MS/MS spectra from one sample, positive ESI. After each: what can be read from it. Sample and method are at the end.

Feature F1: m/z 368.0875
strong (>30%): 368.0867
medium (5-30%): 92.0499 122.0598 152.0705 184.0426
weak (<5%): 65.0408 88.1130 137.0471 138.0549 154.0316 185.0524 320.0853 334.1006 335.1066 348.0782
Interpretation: [M+H]+ of Pantoprazole sulfide (C16H15F2N3O3S); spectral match. COc1ccnc(CSc2nc3cc(OC(F)F)ccc3[nH]2)c1OC. Observed at 0.4 min.
Peaks: 65.0408: C2H6FO+ | 122.0598: C7H8NO+ | 138.0549: C7H8NO2+ (*c1nccc(OC)c1OC) | 152.0705: C8H10NO2+ (*Cc1nccc(OC)c1OC) | 320.0853: C15H12F2N3O3+ (CH4S lost) | 334.1006: C16H14F2N3O3+ (H2S lost) | 368.0867: precursor

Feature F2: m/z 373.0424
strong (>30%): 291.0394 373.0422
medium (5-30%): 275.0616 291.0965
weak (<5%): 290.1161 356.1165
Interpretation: The ion is C16H12F2N2NaO3S+. Another ion of the same compound would help confirm this. Observed at 0.4 min.

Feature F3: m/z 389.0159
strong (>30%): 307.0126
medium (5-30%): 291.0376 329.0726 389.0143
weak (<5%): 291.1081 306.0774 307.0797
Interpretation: The ion is C16H12F2KN2O3S+. Another ion of the same compound would help confirm this. Observed at 0.4 min.
Peaks: 291.0376: C15H12KN2S+ (CF2O3 lost) | 389.0143: precursor

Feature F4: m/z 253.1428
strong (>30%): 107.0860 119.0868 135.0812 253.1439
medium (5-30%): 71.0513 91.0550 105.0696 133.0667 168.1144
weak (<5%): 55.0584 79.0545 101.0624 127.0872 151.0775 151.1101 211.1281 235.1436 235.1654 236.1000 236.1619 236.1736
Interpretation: C14H21O4+; most likely C14H20O4 as [M+H]+. No structure assigned. Class: Benzene and substituted derivatives. Observed at 0.5 min.
Peaks: 91.0550: C7H7+ | 105.0696: C8H9+ | 107.0860: C8H11+ | 119.0868: C9H11+ | 135.0812: C9H11O+ | 253.1439: precursor
Candidates for C14H20O4 [M+H]+, with the chance of each: Cc1ccc(C2OCC(CO)(CO)CO2)cc1C, p=40% | other, p=60%

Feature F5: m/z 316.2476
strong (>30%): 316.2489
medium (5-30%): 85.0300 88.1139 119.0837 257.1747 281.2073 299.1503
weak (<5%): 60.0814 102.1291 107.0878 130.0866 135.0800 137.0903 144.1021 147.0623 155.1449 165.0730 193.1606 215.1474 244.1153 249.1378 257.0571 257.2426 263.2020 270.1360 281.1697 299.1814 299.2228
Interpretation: acylcarnitine; CAR 10:0; C17H33NO4; [M+H]+. Observed at 0.5 min.
Peaks: 60.0814: C3H10N+ | 102.1291: C6H16N+ | 130.0866: C6H12NO2+ | 135.0800: C9H11O+ | 144.1021: C7H14NO2+ | 257.1747: C14H25O4+ (C3H9N lost) | 263.2020: C17H27O2+ (2 H2O + NH3 lost) | 299.2228: C17H31O4+ (NH3 lost) | 316.2489: precursor

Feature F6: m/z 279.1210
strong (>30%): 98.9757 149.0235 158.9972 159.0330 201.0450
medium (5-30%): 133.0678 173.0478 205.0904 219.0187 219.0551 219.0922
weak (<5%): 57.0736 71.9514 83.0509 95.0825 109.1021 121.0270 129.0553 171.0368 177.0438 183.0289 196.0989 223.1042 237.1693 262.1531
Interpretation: No annotation. Observed at 0.7 min.

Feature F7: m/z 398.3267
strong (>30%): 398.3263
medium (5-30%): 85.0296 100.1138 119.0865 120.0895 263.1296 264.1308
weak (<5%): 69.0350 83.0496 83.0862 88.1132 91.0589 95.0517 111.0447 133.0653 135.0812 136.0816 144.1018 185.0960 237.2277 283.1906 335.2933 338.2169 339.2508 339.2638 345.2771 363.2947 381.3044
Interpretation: CAR 16:1, C23H43NO4, [M+H]+; acylcarnitine by its class-specific fragments. Observed at 1.0 min.
Peaks: 69.0350: C4H5O+ | 83.0496: C5H7O+ | 83.0862: C6H11+ | 85.0296: C4H5O2+ | 88.1132: C5H14N+ | 111.0447: C6H7O2+ | 119.0865: C9H11+ | 133.0653: C9H9O+ | 135.0812: C9H11O+ | 144.1018: C7H14NO2+ | 185.0960: C13H13O+ | 283.1906: C16H27O4+ | 335.2933: C22H39O2+ (CH5NO2 lost) | 339.2508: C20H35O4+ (C3H9N lost) | 345.2771: C23H37O2+ (2 H2O + NH3 lost) | 398.3263: precursor

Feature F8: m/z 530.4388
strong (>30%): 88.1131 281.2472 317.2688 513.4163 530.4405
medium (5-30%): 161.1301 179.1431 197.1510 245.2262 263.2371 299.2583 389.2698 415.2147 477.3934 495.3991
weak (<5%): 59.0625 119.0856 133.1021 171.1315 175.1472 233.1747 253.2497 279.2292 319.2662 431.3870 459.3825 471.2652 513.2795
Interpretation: The ion is C30H60NO6+. Observed at 1.2 min.
Peaks: 119.0856: C9H11+ | 179.1431: C12H19O+ | 245.2262: C18H29+ | 263.2371: C18H31O+ | 281.2472: C18H33O2+ | 299.2583: C18H35O3+ | 317.2688: C18H37O4+ | 477.3934: C30H53O4+ (2 H2O + NH3 lost) | 513.4163: C30H57O6+ (NH3 lost) | 530.4405: precursor

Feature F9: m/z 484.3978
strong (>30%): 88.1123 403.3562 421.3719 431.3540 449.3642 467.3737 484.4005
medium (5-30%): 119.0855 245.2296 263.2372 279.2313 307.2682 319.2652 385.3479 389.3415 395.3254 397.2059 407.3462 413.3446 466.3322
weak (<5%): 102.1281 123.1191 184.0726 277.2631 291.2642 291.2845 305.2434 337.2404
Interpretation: Ion formula probably C28H54NO5+. Observed at 1.3 min.
Peaks: 119.0855: C9H11+ | 263.2372: C18H31O+ | 279.2313: C18H31O2+ | 385.3479: C27H45O+ (CH9NO4 lost) | 389.3415: C26H45O2+ (C2H9NO3 lost) | 403.3562: C27H47O2+ (CH7NO3 lost) | 413.3446: C28H45O2+ (H9NO3 lost) | 421.3719: C27H49O3+ (CH5NO2 lost) | 431.3540: C28H47O3+ (2 H2O + NH3 lost) | 449.3642: C28H49O4+ (H2O + NH3 lost) | 467.3737: C28H51O5+ (NH3 lost) | 484.4005: precursor

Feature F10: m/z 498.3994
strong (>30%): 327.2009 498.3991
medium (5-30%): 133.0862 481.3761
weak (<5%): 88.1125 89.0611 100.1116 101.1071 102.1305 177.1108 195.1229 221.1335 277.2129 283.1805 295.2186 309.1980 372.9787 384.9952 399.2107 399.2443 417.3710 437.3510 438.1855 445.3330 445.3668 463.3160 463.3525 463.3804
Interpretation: C25H56NO8+; most likely C25H52O8 as [M+NH4]+. No structure assigned. Class: Organooxygen compounds. Observed at 1.3 min.
Peaks: 89.0611: C4H9O2+ | 133.0862: C6H13O3+ | 195.1229: C8H19O5+ | 327.2009: C14H31O8+ | 481.3761: C25H53O8+ (NH3 lost) | 498.3991: precursor
Candidates for C25H52O8 [M+NH4]+, with the chance of each: CCCCCCCCCCCOCCOCCOCCOCCOCCOCCOCCO, p=30% | CCCCCCCCCC(C)OCCOCCOCCOCCOCCOCCOCCO (in silico), p=6% | other, p=64%

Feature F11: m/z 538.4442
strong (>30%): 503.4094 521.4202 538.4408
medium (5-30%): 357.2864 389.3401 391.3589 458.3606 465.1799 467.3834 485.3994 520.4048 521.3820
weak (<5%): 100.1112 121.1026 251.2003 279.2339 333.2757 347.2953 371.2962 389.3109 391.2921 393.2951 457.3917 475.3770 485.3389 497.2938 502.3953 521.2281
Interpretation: C32H60NO5+; most likely C32H56O5 as [M+NH4]+. No structure assigned. Observed at 1.5 min.
Peaks: 389.3401: C26H45O2+ | 391.3589: C26H47O2+ | 458.3606: C29H48NO3+ (C3H12O2 lost) | 485.3994: C32H53O3+ (2 H2O + NH3 lost) | 503.4094: C32H55O4+ (H2O + NH3 lost) | 521.4202: C32H57O5+ (NH3 lost)

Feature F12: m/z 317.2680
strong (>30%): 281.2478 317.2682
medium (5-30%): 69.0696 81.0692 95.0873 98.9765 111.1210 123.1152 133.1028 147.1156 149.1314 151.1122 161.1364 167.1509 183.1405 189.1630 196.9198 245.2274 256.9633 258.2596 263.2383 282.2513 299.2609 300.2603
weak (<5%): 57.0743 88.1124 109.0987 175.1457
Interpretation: C18H37O4+; most likely C18H36O4 as [M+H]+. No structure assigned. Class: Fatty Acyls. Observed at 2.8 min.
Peaks: 69.0696: C5H9+ | 81.0692: C6H9+ | 133.1028: C10H13+ | 149.1314: C11H17+ | 151.1122: C10H15O+ | 245.2274: C18H29+ (H8O4 lost) | 263.2383: C18H31O+ (3 H2O lost) | 281.2478: C18H33O2+ (2 H2O lost) | 299.2609: C18H35O3+ (H2O lost) | 317.2682: precursor
Candidates for C18H36O4 [M+H]+, with the chance of each: 9,10-Dihydroxystearic acid, CCCCCCCCC(O)C(O)CCCCCCCC(=O)O, p=25% | 9,18-dihydroxyoctadecanoic acid, O=C(O)CCCCCCCC(O)CCCCCCCCCO, p=17% | 10,18-dihydroxyoctadecanoic acid, O=C(O)CCCCCCCCC(O)CCCCCCCCO, p=6% | 10,11-dihydroxy stearic acid, CCCCCCCC(O)C(O)CCCCCCCCC(=O)O, p=4% | other, p=48%

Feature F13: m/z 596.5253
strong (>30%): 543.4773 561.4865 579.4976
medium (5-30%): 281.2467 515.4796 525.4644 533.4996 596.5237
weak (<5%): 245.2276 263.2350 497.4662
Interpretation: Ion formula probably C36H70NO5+. Observed at 4.1 min.
Peaks: 281.2467: C18H33O2+ | 515.4796: C35H63O2+ (CH7NO3 lost) | 525.4644: C36H61O2+ (H9NO3 lost) | 543.4773: C36H63O3+ (2 H2O + NH3 lost) | 561.4865: C36H65O4+ (H2O + NH3 lost) | 579.4976: C36H67O5+ (NH3 lost) | 596.5237: precursor

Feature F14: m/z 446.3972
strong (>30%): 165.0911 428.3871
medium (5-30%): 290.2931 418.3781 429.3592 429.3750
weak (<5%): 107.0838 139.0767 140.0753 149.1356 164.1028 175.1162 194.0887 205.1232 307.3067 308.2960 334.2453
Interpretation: Ion formula probably C29H52NO2+. Another ion of the same compound would help confirm this. Observed at 5.0 min.
Peaks: 139.0767: C8H11O2+ | 165.0911: C10H13O2+ | 428.3871: C29H50NO+ (H2O lost) | 429.3750: C29H49O2+ (NH3 lost)

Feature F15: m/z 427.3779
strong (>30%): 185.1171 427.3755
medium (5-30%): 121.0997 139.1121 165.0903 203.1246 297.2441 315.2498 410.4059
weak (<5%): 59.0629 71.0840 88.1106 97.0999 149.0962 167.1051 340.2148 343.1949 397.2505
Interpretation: C26H51O4+; most likely C26H50O4 as [M+H]+. No structure assigned. Class: Fatty Acyls. Observed at 5.5 min.
Peaks: 139.1121: C9H15O+ | 165.0903: C10H13O2+ | 185.1171: C10H17O3+ | 297.2441: C18H33O3+ | 427.3755: precursor
Candidates for C26H50O4 [M+H]+, with the chance of each: Dioctyl sebacate, CCCCCCCCOC(=O)CCCCCCCCC(=O)OCCCCCCCC, p=30% | bis (2ethylhexyl) sebacate, CCCCC(CC)COC(=O)CCCCCCCCC(=O)OCC(CC)CCCC, p=14% | bis(6-methylheptyl) decanedioate, CC(C)CCCCCOC(=O)CCCCCCCCC(=O)OCCCCCC(C)C, p=4% | other, p=52%

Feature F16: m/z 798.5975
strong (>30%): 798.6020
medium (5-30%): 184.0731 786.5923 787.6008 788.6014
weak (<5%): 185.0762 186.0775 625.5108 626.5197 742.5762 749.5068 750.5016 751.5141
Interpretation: Precursor ion composition C45H85NO8P+; no structure assigned. Observed at 6.7 min.
Peaks: 184.0731: C5H15NO4P+ | 742.5762: C42H81NO7P+ (C3H4O lost) | 798.6020: precursor

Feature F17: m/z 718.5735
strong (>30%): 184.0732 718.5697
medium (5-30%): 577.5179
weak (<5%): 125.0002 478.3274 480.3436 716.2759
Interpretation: Lipid: PC O-32:1 (C40H80NO7P, [M+H]+). Only the total of carbons and double bonds is known. Observed at 6.8 min.
Peaks: 184.0732: C5H15NO4P+ | 478.3274: C24H49NO6P+ | 577.5179: C37H69O4+ | 718.5697: precursor

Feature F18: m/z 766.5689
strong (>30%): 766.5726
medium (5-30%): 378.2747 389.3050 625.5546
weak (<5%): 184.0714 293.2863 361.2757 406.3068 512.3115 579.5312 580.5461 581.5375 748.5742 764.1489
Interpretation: The ion is C44H81NO7P+. Class: Glycerophospholipids. Observed at 7.3 min.
Peaks: 293.2863: C20H37O+ | 361.2757: C23H37O3+ | 378.2747: C19H41NO4P+ | 389.3050: C25H41O3+ | 406.3068: C21H45NO4P+ | 512.3115: C27H47NO6P+ | 625.5546: C42H73O3+ | 766.5726: precursor

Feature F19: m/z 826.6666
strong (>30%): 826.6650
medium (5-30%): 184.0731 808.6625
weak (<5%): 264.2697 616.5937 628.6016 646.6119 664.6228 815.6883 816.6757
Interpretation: Lipid: PC O-40:3 (C48H92NO7P, [M+H]+). Sum composition; the individual chains are not resolved. Observed at 7.8 min.
Peaks: 184.0731: C5H15NO4P+ | 264.2697: C18H34N+ | 628.6016: C42H78NO2+ | 664.6228: C42H82NO4+ | 808.6625: C48H91NO6P+ (H2O lost) | 826.6650: precursor

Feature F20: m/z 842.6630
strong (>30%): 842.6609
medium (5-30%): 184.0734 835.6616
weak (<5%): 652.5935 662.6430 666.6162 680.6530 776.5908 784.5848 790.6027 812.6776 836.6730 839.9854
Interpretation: phosphatidylcholine; PC 40:2; C48H92NO8P; [M+H]+. Sum composition; the individual chains are not resolved. Observed at 7.8 min.
Peaks: 184.0734: C5H15NO4P+ | 776.5908: C46H83NO6P+ (C2H10O2 lost) | 784.5848: C44H83NO8P+ (C4H10 lost) | 842.6609: precursor

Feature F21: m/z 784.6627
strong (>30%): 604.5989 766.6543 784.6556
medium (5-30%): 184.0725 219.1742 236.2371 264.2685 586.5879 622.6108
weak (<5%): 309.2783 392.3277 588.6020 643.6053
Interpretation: Formula C46H89NO8 ([M+H]+), rings plus double bonds: 3. No structure assigned. Observed at 7.9 min.
Peaks: 219.1742: C15H23O+ | 236.2371: C16H30N+ | 264.2685: C18H34N+ | 586.5879: C40H76NO+ | 604.5989: C40H78NO2+ | 622.6108: C40H80NO3+ | 766.6543: C46H88NO7+ (H2O lost)

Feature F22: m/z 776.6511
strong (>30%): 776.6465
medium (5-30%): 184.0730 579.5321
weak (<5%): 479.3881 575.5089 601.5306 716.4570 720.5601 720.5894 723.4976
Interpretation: Level 3: PC O-36:0 | C44H90NO7P | [M+H]+. Only the total of carbons and double bonds is known. Observed at 8.0 min.
Peaks: 184.0730: C5H15NO4P+ | 479.3881: C26H56O5P+ | 579.5321: C37H71O4+ | 601.5306: C36H74O4P+ | 720.5894: C40H83NO7P+ (C4H8 lost) | 776.6465: precursor

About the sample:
Organism or sample type: Homo sapiens
Study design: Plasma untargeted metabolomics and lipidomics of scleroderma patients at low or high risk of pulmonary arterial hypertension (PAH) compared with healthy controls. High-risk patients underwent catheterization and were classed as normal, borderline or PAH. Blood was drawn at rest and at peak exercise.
Sample: clinical group: healthy control; material: plasma; method: reversed-phase LC-MS, positive mode, QTOF; treatment: peak exercise
Study: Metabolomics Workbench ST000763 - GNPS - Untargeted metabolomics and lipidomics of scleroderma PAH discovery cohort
